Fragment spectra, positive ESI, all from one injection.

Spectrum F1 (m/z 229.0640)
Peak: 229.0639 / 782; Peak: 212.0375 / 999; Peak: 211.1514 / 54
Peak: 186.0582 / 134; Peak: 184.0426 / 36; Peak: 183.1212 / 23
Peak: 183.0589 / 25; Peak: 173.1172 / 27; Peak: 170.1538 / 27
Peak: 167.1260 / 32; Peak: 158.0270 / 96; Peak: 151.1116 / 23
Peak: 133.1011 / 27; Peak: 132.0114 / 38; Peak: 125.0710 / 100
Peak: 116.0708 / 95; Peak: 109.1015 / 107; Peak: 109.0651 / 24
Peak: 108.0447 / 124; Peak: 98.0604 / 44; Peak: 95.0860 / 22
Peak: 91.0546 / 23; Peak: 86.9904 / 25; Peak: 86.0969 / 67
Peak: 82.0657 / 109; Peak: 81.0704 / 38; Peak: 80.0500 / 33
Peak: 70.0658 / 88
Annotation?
Ion formula C9H13N2O3S+; adduct and structure open. Observed at 552 s.
Assigned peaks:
  229.0639 = C9H13N2O3S+ precursor
  212.0375 = C9H10NO3S+ loss of NH3
  186.0582 = C8H12NO2S+ loss of HNCO
  158.0270 = C6H8NO2S+ loss of C3H5NO
  125.0710 = C6H9N2O+
  116.0708 = C5H10NO2+
  109.1015 = C8H13+
  108.0447 = C6H6NO+
  98.0604 = C5H8NO+
  82.0657 = C5H8N+
  70.0658 = C4H8N+

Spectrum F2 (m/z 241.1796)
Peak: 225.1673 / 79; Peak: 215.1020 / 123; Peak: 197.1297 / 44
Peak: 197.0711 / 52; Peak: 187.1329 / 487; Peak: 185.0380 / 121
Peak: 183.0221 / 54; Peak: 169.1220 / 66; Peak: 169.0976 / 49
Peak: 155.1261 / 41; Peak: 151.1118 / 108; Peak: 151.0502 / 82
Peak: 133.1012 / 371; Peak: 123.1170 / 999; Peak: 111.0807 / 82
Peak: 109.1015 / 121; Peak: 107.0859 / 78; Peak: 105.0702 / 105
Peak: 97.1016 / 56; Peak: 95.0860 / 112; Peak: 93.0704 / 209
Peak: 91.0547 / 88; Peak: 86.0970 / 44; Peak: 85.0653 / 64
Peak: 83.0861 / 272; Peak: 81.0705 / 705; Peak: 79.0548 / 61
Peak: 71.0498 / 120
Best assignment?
Ion formula C14H25O3+; adduct and structure open. Observed at 553 s.
Assigned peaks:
  187.1329 = C10H19O3+ loss of C4H6
  169.1220 = C10H17O2+ loss of C4H8O
  151.1118 = C10H15O+ loss of C4H10O2
  123.1170 = C9H15+
  111.0807 = C7H11O+
  109.1015 = C8H13+
  107.0859 = C8H11+
  105.0702 = C8H9+
  97.1016 = C7H13+
  95.0860 = C7H11+
  93.0704 = C7H9+
  91.0547 = C7H7+
  85.0653 = C5H9O+
  83.0861 = C6H11+
  81.0705 = C6H9+
  79.0548 = C6H7+
  71.0498 = C4H7O+

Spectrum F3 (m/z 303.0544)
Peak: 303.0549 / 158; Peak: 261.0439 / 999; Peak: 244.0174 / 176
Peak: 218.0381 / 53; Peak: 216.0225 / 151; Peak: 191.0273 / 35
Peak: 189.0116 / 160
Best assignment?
Likely formula C13H10N4O3S ([M+H]+, ion C13H11N4O3S+). Observed at 552 s.
Assigned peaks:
  303.0549 = C13H11N4O3S+ precursor
  261.0439 = C11H9N4O2S+ loss of C2H2O
  244.0174 = C11H6N3O2S+ loss of C2H5NO
  218.0381 = C10H8N3OS+ loss of C3H3NO2
  216.0225 = C10H6N3OS+ loss of C3H5NO2
  189.0116 = C9H5N2OS+

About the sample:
Source: Streptomyces clavuligerus
Instrument: Q Exactive
Run details: extract: methanol; genotype: nocE overexpression
Project: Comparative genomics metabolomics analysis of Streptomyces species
